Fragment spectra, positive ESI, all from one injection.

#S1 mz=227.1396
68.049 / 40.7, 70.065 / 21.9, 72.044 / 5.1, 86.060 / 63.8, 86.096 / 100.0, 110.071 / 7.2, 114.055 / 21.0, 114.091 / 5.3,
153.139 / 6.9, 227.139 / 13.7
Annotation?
Tentative: cyclo(L-Leu-L-4-Hyp) (C11H18N2O3, [M+H]+), CC(C)CC1NC(=O)C2CC(O)CN2C1=O, or a close isomer. Belongs to Organic acids and derivatives > Carboxylic acids and derivatives. RT = 97 s.
Peak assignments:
68.049 C4H6N+
70.065 C4H8N+
72.044 C3H6NO+
86.060 C4H8NO+
86.096 C5H12N+
114.055 C5H8NO2+
114.091 C6H12NO+
153.139 C9H17N2+
227.139 C11H19N2O3+ (precursor)

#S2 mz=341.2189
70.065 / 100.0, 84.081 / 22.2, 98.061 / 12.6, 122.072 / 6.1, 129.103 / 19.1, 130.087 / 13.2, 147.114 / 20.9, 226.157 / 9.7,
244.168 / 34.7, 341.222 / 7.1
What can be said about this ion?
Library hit: prolylprolyllysine; C16H28N4O4; [M+H]+; NCCCCC(NC(=O)C1CCCN1C(=O)C1CCCN1)C(=O)O. RT = 95 s.
Peak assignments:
70.065 C4H8N+ pyrrolinium (proline/pyrrolidine immonium)
84.081 C5H10N+
98.061 C5H8NO+ (*C(=O)C1CCCN1)
129.103 C6H13N2O+
130.087 C6H12NO2+ (*C(CCCCN)C(=O)O)
244.168 C14H20N4+•
341.222 C16H29N4O4+ (precursor)

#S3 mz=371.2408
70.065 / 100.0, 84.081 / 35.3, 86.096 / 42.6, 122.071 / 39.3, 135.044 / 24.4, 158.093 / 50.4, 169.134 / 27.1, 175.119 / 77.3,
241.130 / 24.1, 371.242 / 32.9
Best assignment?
Ion C16H31N6O4+, likely [M+H]+ of C16H30N6O4; structure open. RT = 96 s.
Peak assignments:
70.065 C4H8N+
84.081 C5H10N+
86.096 C5H12N+
122.071 C6H8N3+
135.044 C8H7O2+
158.093 C6H12N3O2+
169.134 C9H17N2O+
175.119 C6H15N4O2+
241.130 C10H17N4O3+
371.242 C16H31N6O4+ (precursor)

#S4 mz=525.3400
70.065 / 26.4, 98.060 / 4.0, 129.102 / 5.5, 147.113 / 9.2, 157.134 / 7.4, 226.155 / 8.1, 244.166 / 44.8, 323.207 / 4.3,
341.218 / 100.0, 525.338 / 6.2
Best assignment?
Ion C25H45N6O6+, likely [M+H]+ of C25H44N6O6; structure open. Class: Polypeptides. RT = 98 s.
Candidates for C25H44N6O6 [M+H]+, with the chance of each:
CCC(C)C(NC(=O)C(C)N)C(=O)N1CCCC1C(=O)N1CCCC1C(=O)NC(CCCCN)C(=O)O (in silico) (15%)
CC(C)CC(NC(=O)C(C)N)C(=O)N1CCCC1C(=O)N1CCCC1C(=O)NC(CCCCN)C(=O)O (in silico) (9%)
something else (76%)
Peak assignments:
70.065 C4H8N+
98.060 C5H8NO+
129.102 C6H13N2O+
147.113 C6H15N2O2+
157.134 C8H17N2O+
226.155 C11H20N3O2+
244.166 C11H22N3O3+
323.207 C16H27N4O3+
341.218 C16H29N4O4+
525.338 C25H45N6O6+ (precursor)

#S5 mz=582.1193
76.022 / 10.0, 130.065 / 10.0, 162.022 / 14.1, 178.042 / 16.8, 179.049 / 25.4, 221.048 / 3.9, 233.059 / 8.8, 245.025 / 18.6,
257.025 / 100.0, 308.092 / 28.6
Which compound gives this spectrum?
No confident match or formula. RT = 103 s

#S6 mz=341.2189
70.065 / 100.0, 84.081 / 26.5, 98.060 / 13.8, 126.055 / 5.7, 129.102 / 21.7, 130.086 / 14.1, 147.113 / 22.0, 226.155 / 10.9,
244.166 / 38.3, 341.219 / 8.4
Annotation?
Putatively prolylprolyllysine (C16H28N4O4, [M+H]+): NCCCCC(NC(=O)C1CCCN1C(=O)C1CCCN1)C(=O)O May be an in-source fragment of S4. RT = 99 s.
Peak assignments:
70.065 C4H8N+ pyrrolinium (proline/pyrrolidine immonium)
84.081 C5H10N+
98.060 C5H8NO+ (*C(=O)C1CCCN1)
126.055 C6H8NO2+
129.102 C6H13N2O+
130.086 C6H12NO2+ (*C(CCCCN)C(=O)O)
147.113 C6H15N2O2+ (*NC(CCCCN)C(=O)O)
226.155 C11H20N3O2+
244.166 C11H22N3O3+ (*N1CCCC1C(=O)NC(CCCCN)C(=O)O)
341.219 C16H29N4O4+ (precursor)

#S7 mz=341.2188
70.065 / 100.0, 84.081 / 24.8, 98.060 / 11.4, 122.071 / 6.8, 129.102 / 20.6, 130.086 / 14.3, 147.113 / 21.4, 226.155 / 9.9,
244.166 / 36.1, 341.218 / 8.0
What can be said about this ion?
Level 2: prolylprolyllysine | C16H28N4O4 | [M+H]+ | NCCCCC(NC(=O)C1CCCN1C(=O)C1CCCN1)C(=O)O. RT = 108 s.
Peak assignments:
70.065 C4H8N+ pyrrolinium (proline/pyrrolidine immonium)
84.081 C5H10N+
98.060 C5H8NO+ (*C(=O)C1CCCN1)
129.102 C6H13N2O+
130.086 C6H12NO2+ (*C(CCCCN)C(=O)O)
147.113 C6H15N2O2+ (*NC(CCCCN)C(=O)O)
226.155 C11H20N3O2+
244.166 C11H22N3O3+ (*N1CCCC1C(=O)NC(CCCCN)C(=O)O)
341.218 C16H29N4O4+ (precursor)

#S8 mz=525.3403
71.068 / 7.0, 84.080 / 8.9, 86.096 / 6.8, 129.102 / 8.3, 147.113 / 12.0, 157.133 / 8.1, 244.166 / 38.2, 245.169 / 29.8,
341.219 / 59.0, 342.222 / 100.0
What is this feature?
Ion C25H45N6O6+, likely [M+H]+ of C25H44N6O6; structure open. RT = 108 s.
Candidates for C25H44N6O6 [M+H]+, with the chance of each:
CCC(C)C(NC(=O)C(C)N)C(=O)N1CCCC1C(=O)N1CCCC1C(=O)NC(CCCCN)C(=O)O (in silico) (10%)
CC(C)CC(NC(=O)C(C)N)C(=O)N1CCCC1C(=O)N1CCCC1C(=O)NC(CCCCN)C(=O)O (in silico) (5%)
something else (85%)
Peak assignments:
84.080 C5H10N+
86.096 C5H12N+
129.102 C6H13N2O+
147.113 C6H15N2O2+
157.133 C8H17N2O+
244.166 C11H22N3O3+
341.219 C16H29N4O4+

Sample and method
Organism or sample type: Escherichia coli
Acquired on: Orbitrap ID-X
Method: Orbitrap ID-X LC-MS/MS
Extract: XAD resin
Dataset: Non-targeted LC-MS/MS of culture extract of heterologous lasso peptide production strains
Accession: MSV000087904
